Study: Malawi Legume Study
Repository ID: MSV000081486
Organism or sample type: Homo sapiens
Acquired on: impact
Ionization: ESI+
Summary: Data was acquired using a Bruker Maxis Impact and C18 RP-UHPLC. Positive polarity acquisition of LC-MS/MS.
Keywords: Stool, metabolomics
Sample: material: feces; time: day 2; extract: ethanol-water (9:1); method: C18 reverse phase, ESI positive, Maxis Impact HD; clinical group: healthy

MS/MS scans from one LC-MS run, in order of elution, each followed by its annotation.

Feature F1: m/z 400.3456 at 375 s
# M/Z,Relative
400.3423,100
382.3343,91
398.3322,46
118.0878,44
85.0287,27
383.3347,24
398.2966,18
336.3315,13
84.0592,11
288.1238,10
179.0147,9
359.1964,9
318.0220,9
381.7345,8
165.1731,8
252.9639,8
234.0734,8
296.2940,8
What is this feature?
Composition C23H46NO4+; not identified further. Estimated probability 0.93.

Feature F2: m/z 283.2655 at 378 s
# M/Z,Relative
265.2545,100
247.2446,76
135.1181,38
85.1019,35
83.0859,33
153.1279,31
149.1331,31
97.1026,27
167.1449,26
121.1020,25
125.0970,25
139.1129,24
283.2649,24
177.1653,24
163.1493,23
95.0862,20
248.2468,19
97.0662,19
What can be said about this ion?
Composition C18H35O2+; not identified further. Estimated probability 1.00.

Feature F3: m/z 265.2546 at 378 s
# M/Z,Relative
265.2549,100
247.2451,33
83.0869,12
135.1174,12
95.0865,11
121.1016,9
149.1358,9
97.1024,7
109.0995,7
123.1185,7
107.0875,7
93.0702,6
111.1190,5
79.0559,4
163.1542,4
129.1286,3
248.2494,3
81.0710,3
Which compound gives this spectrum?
Composition C18H33O+; not identified further. Class: Fatty Acyls. Estimated probability 1.00.

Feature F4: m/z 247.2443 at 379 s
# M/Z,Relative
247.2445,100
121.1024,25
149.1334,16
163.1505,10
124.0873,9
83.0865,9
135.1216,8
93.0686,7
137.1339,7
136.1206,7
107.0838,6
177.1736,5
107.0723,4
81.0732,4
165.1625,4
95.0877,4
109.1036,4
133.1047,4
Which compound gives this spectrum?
Composition C18H31+; not identified further. Estimated probability 0.91.
Chance of each structure for C18H30 [M+H]+: 0.15 5-propylideneisolongifolane, CCC=C1CCC(C)(C)C23CCC(C2)C(C)(C)C13; 0.11 2,2,5,6,6,9,9-heptamethyl-10-methylidenespiro[2.7]dec-4-ene, C=C1C(C)(C)CCC(C)(C)C(C)=CC12CC2(C)C; 0.74 none of these

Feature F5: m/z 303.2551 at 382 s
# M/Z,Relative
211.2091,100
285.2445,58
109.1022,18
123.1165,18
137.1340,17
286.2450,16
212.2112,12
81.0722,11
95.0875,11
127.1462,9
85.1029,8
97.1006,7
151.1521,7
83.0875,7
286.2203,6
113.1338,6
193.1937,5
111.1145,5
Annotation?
Tentative: MG 14:0 (C17H34O4, [M+H]+). The spectrum gives chain length, not branching or attachment site. Class: monoacylglycerol.

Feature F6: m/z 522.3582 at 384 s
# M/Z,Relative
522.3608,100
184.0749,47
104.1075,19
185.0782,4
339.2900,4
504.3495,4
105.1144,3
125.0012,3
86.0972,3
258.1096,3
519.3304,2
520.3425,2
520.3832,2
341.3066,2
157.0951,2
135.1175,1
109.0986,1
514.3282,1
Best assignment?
Level 3: LPC 18:1 | C26H52NO7P | [M+H]+.

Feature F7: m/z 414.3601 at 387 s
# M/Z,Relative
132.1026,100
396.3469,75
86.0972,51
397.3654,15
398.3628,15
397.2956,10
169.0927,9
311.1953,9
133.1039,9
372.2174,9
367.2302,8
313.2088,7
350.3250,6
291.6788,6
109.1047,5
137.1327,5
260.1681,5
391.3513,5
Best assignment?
Composition C24H48NO4+; not identified further. Class: Carboxylic acids and derivatives. Estimated probability 0.99.

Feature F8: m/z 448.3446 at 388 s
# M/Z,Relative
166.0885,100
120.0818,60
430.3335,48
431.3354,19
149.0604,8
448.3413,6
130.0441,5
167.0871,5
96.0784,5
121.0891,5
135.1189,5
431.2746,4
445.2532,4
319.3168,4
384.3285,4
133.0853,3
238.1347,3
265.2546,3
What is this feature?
Composition C27H46NO4+; not identified further. Class: Carboxylic acids and derivatives. Estimated probability 1.00.
